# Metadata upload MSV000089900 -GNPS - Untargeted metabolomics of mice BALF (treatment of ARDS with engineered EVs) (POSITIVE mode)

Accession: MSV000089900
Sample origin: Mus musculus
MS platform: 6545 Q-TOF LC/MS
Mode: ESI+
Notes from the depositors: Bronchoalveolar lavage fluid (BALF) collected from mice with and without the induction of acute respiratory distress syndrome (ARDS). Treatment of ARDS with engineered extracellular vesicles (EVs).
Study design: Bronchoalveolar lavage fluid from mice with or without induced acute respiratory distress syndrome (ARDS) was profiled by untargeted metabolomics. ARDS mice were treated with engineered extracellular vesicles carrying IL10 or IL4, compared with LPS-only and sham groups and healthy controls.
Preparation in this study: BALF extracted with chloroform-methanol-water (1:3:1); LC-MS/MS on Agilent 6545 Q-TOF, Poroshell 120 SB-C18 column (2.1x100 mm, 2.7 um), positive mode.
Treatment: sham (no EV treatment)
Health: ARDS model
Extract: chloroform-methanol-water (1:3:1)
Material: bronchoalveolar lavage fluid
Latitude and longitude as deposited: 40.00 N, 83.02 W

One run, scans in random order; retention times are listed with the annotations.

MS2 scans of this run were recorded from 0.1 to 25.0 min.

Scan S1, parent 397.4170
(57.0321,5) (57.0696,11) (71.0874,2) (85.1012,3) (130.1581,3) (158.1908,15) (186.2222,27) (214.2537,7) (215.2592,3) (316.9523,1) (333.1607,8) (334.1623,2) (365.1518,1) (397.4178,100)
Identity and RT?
Likely formula C25H52N2O ([M+H]+, ion C25H53N2O+). Retention time: 18.1 min.
Peak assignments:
- 57.0696 C4H9+
- 85.1012 C6H13+
- 158.1908 C10H24N+
- 186.2222 C12H28N+
- 214.2537 C14H32N+
- 397.4178 precursor
Ranked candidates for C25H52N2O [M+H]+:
- 1-decyl-3-tetradecylurea, CCCCCCCCCCCCCCNC(=O)NCCCCCCCCCC (30%)
- 1,3-didodecylurea, CCCCCCCCCCCCNC(=O)NCCCCCCCCCCCC (26%)
- none of these (44%)

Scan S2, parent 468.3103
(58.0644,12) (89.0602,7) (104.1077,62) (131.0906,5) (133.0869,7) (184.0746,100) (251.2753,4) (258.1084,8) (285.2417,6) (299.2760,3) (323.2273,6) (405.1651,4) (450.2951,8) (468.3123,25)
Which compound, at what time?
LPC 14:0, C22H46NO7P, [M+H]+; lysophosphatidylcholine by its class-specific fragments. Retention time: 16.7 min.
Peak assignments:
- 58.0644 C3H8N+
- 89.0602 C4H9O2+
- 104.1077 C5H14NO+
- 133.0869 C6H13O3+
- 184.0746 C5H15NO4P+
- 468.3123 precursor

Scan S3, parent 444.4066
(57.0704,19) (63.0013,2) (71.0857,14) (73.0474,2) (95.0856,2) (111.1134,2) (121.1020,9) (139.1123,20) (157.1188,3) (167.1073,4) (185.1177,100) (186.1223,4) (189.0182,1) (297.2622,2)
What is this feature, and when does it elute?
Likely formula C26H50O4 ([M+NH4]+, ion C26H54NO4+). Retention time: 16.9 min.
Peak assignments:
- 57.0704 C4H9+
- 71.0857 C5H11+
- 121.1020 C9H13+
- 139.1123 C9H15O+
- 167.1073 C10H15O2+
- 185.1177 C10H17O3+
Ranked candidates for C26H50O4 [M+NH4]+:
- bis (2ethylhexyl) sebacate, CCCCC(CC)COC(=O)CCCCCCCCC(=O)OCC(CC)CCCC (10%)
- bis(2,2,4-trimethylpentyl) decanedioate, CC(C)CC(C)(C)COC(=O)CCCCCCCCC(=O)OCC(C)(C)CC(C)C (3%)
- none of these (87%)

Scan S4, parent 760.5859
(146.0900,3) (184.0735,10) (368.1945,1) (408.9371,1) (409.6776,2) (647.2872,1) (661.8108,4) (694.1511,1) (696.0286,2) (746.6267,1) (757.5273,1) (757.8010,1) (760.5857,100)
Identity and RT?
Lipid: PC 34:1 (C42H82NO8P, [M+H]+). Retention time: 14.7 min.
Peak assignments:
- 184.0735 C5H15NO4P+
- 760.5857 precursor

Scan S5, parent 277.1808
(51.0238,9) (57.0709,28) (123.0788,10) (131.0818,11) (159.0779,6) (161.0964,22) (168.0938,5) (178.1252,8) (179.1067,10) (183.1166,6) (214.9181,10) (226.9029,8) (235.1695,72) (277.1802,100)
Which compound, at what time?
The ion is C17H25O3+. Retention time: 15.1 min.
Peak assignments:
- 51.0238 C4H3+
- 57.0709 C4H9+
- 161.0964 C11H13O+
- 179.1067 C11H15O2+
- 183.1166 C14H15+
- 235.1695 C15H23O2+
- 277.1802 precursor

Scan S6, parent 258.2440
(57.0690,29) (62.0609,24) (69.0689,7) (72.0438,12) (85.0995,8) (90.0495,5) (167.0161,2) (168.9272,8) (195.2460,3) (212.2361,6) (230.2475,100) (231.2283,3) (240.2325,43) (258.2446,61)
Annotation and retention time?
Likely formula C15H31NO2 ([M+H]+, ion C15H32NO2+). Retention time: 16.5 min.
Peak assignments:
- 62.0609 C2H8NO+
- 72.0438 C3H6NO+
- 230.2475 C14H32NO+
- 240.2325 C15H30NO+
- 258.2446 precursor
Ranked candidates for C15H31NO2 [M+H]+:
- CCCCCCCCCCCCN(C=O)CCO (in silico) (20%)
- none of these (80%)

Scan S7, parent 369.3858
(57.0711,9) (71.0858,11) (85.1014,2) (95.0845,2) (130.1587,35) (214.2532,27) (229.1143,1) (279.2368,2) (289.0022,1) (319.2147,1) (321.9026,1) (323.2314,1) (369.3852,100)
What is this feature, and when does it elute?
Likely formula C23H48N2O ([M+H]+, ion C23H49N2O+). Class: Organic carbonic acids and derivatives. Retention time: 15.0 min.
Peak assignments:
- 71.0858 C5H11+
- 85.1014 C6H13+
- 130.1587 C8H20N+
- 214.2532 C14H32N+
- 369.3852 precursor
Ranked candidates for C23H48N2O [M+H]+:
- 1-octyl-3-tetradecylurea, CCCCCCCCCCCCCCNC(=O)NCCCCCCCC (50%)
- none of these (50%)

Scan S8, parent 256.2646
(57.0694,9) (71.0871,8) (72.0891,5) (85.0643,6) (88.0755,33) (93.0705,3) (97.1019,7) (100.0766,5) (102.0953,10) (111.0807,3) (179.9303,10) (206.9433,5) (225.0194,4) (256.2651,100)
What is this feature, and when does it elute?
Likely formula C16H33NO ([M+H]+, ion C16H34NO+). Retention time: 18.0 min.
Peak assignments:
- 57.0694 C4H9+
- 85.0643 C5H9O+
- 88.0755 C4H10NO+
- 93.0705 C7H9+
- 97.1019 C7H13+
- 100.0766 C5H10NO+
- 111.0807 C7H11O+
- 256.2651 precursor
Ranked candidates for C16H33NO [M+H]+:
- 4-Dodecylmorpholine, CCCCCCCCCCCCN1CCOCC1 (8%)
- Palmitamide, CCCCCCCCCCCCCCCC(N)=O (5%)
- none of these (87%)

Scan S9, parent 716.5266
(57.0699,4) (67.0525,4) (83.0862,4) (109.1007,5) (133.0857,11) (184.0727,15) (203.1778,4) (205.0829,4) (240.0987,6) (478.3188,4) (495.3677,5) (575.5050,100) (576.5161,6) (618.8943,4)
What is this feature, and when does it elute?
The ion is C39H75NO8P+. Class: Glycerophospholipids. Retention time: 16.9 min.
Peak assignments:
- 83.0862 C6H11+
- 109.1007 C8H13+
- 184.0727 C9H12O4+•
- 575.5050 C37H67O4+

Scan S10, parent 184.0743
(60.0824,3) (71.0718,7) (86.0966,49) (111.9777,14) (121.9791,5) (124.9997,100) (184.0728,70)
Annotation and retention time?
The ion is C5H15NO4P+. Possibly formed in the source. Retention time: 17.4 min.
Peak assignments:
- 86.0966 C5H12N+
- 124.9997 C2H6O4P+
- 184.0728 precursor

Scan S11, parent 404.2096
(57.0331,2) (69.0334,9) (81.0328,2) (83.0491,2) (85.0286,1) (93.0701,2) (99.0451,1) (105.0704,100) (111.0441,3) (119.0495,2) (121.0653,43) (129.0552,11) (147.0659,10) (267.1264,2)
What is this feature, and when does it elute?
Likely formula C22H26O6 ([M+NH4]+, ion C22H30NO6+). Retention time: 13.3 min.
Peak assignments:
- 69.0334 C4H5O+
- 105.0704 C8H9+
- 121.0653 C8H9O+
- 129.0552 C6H9O3+
- 147.0659 C6H11O4+
Ranked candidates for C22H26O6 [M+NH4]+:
- Cc1ccc(C2OC3COC(c4ccc(C)cc4)OC3C(C(O)CO)O2)cc1 (38%)
- Cc1ccc(C2OCC(C(O)C(O)C3COC(c4ccc(C)cc4)O3)O2)cc1 (9%)
- Cc1ccccc1C1OC2COC(c3ccccc3C)OC2C(C(O)CO)O1 (4%)
- Cc1ccc(C2OCC(C3OC(c4ccc(C)cc4)OC3C(O)CO)O2)cc1 (3%)
- none of these (46%)

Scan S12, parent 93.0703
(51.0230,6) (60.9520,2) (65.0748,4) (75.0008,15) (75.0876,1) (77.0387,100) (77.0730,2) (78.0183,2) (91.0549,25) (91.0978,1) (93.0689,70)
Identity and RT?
The ion is C7H9+. Retention time: 14.9 min.
Peak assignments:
- 51.0230 C4H3+
- 77.0387 C6H5+

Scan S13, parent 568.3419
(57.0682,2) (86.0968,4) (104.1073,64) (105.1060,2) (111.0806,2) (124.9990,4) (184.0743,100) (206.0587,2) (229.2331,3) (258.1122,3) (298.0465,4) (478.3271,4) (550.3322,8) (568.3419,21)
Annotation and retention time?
Level 3: LPC 22:6 | C30H50NO7P | [M+H]+. Double-bond position and branching are not determined. Retention time: 17.2 min.
Peak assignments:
- 104.1073 C5H14NO+
- 184.0743 C5H15NO4P+
- 550.3322 C30H49NO6P+
- 568.3419 precursor

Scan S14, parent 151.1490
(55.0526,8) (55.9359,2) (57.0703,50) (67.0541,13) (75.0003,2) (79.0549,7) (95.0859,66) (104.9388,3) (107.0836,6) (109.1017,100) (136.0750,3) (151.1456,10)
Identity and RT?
The ion is C11H19+. Retention time: 14.7 min.
Peak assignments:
- 57.0703 C4H9+
- 67.0541 C5H7+
- 79.0549 C6H7+
- 95.0859 C7H11+
- 109.1017 C8H13+

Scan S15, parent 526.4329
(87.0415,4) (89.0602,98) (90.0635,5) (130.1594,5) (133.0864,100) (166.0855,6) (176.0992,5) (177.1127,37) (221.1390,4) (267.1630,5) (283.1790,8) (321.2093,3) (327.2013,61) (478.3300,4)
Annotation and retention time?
Likely formula C27H56O8 ([M+NH4]+, ion C27H60NO8+). Retention time: 17.7 min.
Peak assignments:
- 327.2013 C14H31O8+
Ranked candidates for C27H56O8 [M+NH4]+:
- CCCCCCCCCCCCCOCCOCCOCCOCCOCCOCCOCCO (19%)
- CCCCCCCCCCCC(C)OCCOCCOCCOCCOCCOCCOCCO (in silico) (10%)
- none of these (71%)

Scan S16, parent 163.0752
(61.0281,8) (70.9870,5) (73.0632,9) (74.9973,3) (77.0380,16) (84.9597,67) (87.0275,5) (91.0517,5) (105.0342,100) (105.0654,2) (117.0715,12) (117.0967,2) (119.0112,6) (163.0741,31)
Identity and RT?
The ion is C10H11O2+. Retention time: 15.5 min.
Peak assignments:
- 61.0281 C2H5O2+
- 77.0380 C6H5+
- 105.0342 C7H5O+
- 163.0741 precursor
Ranked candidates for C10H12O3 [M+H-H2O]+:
- 2-hydroxypropyl benzoate, CC(O)COC(=O)c1ccccc1 (6%)
- 3-hydroxypropyl benzoate, O=C(OCCCO)c1ccccc1 (4%)
- none of these (90%)

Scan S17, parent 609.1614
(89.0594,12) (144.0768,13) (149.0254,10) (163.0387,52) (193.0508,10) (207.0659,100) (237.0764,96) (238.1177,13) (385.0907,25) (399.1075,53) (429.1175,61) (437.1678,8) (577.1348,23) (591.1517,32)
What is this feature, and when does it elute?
Likely formula C31H28O13 ([M+H]+, ion C31H29O13+). Retention time: 15.5 min.
Peak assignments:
- 89.0594 C4H9O2+
- 163.0387 C9H7O3+
- 193.0508 C10H9O4+
- 207.0659 C11H11O4+
- 237.0764 C12H13O5+
- 399.1075 C21H19O8+
- 429.1175 C22H21O9+
- 577.1348 C30H25O12+
- 591.1517 C31H27O12+

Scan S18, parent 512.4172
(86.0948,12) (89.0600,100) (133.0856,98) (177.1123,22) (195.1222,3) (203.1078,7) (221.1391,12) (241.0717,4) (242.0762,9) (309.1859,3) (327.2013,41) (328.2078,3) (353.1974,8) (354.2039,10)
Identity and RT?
Likely formula C26H54O8 ([M+NH4]+, ion C26H58NO8+). Retention time: 17.3 min.
Peak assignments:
- 89.0600 C4H9O2+
- 133.0856 C6H13O3+
- 177.1123 C8H17O4+
- 203.1078 C13H15O2+
- 221.1391 C10H21O5+
- 327.2013 C14H31O8+
Ranked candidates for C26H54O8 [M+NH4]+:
- Dodecylheptaglycol, CCCCCCCCCCCCOCCOCCOCCOCCOCCOCCOCCO (30%)
- CCCCCCCCCCC(C)OCCOCCOCCOCCOCCOCCOCCO (in silico) (5%)
- none of these (65%)

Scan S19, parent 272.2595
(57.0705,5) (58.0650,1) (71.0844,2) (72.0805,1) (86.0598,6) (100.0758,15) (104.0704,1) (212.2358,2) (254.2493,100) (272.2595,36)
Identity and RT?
Likely formula C16H33NO2 ([M+H]+, ion C16H34NO2+). Retention time: 13.8 min.
Peak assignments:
- 57.0705 C4H9+
- 86.0598 C4H8NO+
- 100.0758 C5H10NO+
- 254.2493 C16H32NO+
- 272.2595 precursor
Ranked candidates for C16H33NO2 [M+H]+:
- CCCCCCCCCCCCN1CCOC(O)C1 (in silico) (11%)
- none of these (89%)

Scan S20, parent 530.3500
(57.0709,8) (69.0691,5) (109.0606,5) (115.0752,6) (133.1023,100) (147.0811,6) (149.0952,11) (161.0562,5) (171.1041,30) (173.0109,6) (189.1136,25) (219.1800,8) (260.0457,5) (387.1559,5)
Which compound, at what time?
The ion is C31H48NO6+. Retention time: 17.1 min.
Peak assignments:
- 57.0709 C4H9+
- 69.0691 C5H9+
- 115.0752 C6H11O2+
- 133.1023 C10H13+
- 147.0811 C10H11O+
- 171.1041 C12H13N+•
- 189.1136 C9H17O4+

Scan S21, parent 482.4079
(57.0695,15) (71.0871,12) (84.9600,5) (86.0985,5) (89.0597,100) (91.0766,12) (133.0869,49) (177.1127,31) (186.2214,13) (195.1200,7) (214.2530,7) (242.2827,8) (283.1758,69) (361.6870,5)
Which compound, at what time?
Likely formula C25H52O7 ([M+NH4]+, ion C25H56NO7+). Retention time: 17.7 min.
Peak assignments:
- 57.0695 C4H9+
- 91.0766 C4H11O2+
- 186.2214 C12H28N+
- 214.2530 C14H32N+
- 283.1758 C12H27O7+
Ranked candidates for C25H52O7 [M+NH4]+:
- CCCCCCCCCCCCCOCCOCCOCCOCCOCCOCCO (50%)
- none of these (50%)

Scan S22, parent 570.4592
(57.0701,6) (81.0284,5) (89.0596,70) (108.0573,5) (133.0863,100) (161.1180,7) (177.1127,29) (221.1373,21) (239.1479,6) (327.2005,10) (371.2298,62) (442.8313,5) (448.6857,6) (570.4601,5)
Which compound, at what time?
Likely formula C29H60O9 ([M+NH4]+, ion C29H64NO9+). Retention time: 17.8 min.
Peak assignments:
- 57.0701 C4H9+
- 89.0596 C4H9O2+
- 133.0863 C6H13O3+
- 161.1180 C8H17O3+
- 177.1127 C8H17O4+
- 371.2298 C16H35O9+
- 570.4601 precursor
Ranked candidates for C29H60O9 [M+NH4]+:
- CCCCCCCCCCCC(C)OCCOCCOCCOCCOCCOCCOCCOCCO (26%)
- CCCCCCCCCCCCCOCCOCCOCCOCCOCCOCCOCCOCCO (14%)
- CCCCCCCCCCC(CC)OCCOCCOCCOCCOCCOCCOCCOCCO (in silico) (4%)
- CCCCCCC(CCCCCC)OCCOCCOCCOCCOCCOCCOCCOCCO (in silico) (3%)
- none of these (53%)

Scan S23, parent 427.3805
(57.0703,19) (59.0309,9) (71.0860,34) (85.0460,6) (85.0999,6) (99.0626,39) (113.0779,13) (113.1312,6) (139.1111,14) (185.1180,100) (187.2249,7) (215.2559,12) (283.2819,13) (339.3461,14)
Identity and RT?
Likely formula C26H50O4 ([M+H]+, ion C26H51O4+). Retention time: 16.9 min.
Peak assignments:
- 57.0703 C4H9+
- 71.0860 C5H11+
- 139.1111 C9H15O+
- 185.1180 C10H17O3+

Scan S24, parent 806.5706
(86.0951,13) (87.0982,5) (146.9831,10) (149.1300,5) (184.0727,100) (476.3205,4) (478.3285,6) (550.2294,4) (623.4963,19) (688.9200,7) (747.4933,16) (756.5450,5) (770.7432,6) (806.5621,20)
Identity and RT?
The ion is C46H81NO8P+. Retention time: 15.9 min.
Peak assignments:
- 184.0727 C9H12O4+•
- 478.3285 C24H49NO6P+
- 806.5621 precursor

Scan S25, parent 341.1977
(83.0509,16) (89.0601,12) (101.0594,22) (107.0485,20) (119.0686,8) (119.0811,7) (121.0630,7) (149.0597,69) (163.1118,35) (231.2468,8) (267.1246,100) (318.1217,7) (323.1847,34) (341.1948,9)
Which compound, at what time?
Likely formula C18H28O6 ([M+H]+, ion C18H29O6+). Retention time: 14.5 min.
Peak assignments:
- 89.0601 C4H9O2+
- 101.0594 C5H9O2+
- 107.0485 C7H7O+
- 149.0597 C9H9O2+
- 163.1118 C11H15O+
- 267.1246 C14H19O5+
- 341.1948 precursor
Ranked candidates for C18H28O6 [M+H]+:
- CC(C)(C)c1cc(CCC(=O)OCC(CO)(CO)CO)ccc1O (in silico) (21%)
- none of these (79%)

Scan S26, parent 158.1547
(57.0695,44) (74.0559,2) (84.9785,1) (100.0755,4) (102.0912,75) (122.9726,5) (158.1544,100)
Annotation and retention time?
Likely formula C9H19NO ([M+H]+, ion C9H20NO+). Retention time: 13.1 min.
Peak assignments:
- 57.0695 C4H9+
- 100.0755 C5H10NO+
- 102.0912 C5H12NO+
- 158.1544 precursor

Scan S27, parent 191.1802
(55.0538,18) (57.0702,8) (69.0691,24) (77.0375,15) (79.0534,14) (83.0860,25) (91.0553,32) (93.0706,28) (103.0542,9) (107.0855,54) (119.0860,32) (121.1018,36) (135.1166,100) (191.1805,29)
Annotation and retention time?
The ion is C14H23+. Retention time: 14.7 min.
Peak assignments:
- 55.0538 C4H7+
- 57.0702 C4H9+
- 69.0691 C5H9+
- 83.0860 C6H11+
- 91.0553 C7H7+
- 93.0706 C7H9+
- 107.0855 C8H11+
- 119.0860 C9H11+
- 121.1018 C9H13+
- 135.1166 C10H15+
- 191.1805 precursor

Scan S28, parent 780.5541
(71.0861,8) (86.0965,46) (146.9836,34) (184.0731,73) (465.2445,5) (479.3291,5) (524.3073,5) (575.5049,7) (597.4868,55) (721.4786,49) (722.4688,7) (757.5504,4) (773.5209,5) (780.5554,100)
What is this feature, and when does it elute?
The ion is C42H80NNaO8P+. Retention time: 17.6 min.
Peak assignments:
- 71.0861 C5H11+
- 86.0965 C5H12N+
- 146.9836 C4H4O4P+
- 721.4786 C39H71NaO8P+
- 780.5554 precursor

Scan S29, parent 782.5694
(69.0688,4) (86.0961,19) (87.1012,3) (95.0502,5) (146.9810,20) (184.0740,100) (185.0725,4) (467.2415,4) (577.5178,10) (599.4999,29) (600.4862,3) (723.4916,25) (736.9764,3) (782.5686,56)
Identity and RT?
C42H82NO8P, [M+Na]+: PC 34:1 or an isomer (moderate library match). Sum composition; the individual chains are not resolved. Retention time: 17.3 min.
Peak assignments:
- 86.0961 C5H12N+
- 599.4999 C37H68NaO4+
- 782.5686 precursor

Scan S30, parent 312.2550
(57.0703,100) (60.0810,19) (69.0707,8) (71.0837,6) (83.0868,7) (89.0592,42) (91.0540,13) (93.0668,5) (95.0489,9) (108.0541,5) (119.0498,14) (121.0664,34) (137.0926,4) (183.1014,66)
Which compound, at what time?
Likely formula C18H30O3 ([M+NH4]+, ion C18H34NO3+). Retention time: 16.4 min.
Peak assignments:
- 57.0703 C4H9+
- 69.0707 C5H9+
- 91.0540 C7H7+
- 95.0489 C6H7O+
- 119.0498 C8H7O+
- 183.1014 C10H15O3+
Ranked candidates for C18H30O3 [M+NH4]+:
- NP-40, CC(C)(C)CC(C)(C)c1ccc(OCCOCCO)cc1 (52%)
- none of these (48%)

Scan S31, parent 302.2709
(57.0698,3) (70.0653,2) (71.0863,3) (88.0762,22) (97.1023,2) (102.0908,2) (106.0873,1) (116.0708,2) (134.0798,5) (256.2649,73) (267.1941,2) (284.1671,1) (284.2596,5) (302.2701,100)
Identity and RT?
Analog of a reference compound (CCCCCCCCCCCCNC(CO)C(=O)O); mass difference +28.0313, +C2H4. 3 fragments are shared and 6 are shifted. Ion C17H36NO3+, neutral C17H35NO3. Most simply C2H4 more (chain two carbons longer, or two methyls), position undetermined. The scaffold is a hypothesis. Retention time: 15.0 min.
Peak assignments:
- 57.0698 C4H9+
- 70.0653 C4H8N+
- 71.0863 C5H11+
- 88.0762 C4H10NO+
- 102.0908 C5H12NO+
- 116.0708 C5H10NO2+
- 256.2649 C16H34NO+
- 284.2596 C17H34NO2+
- 302.2701 precursor
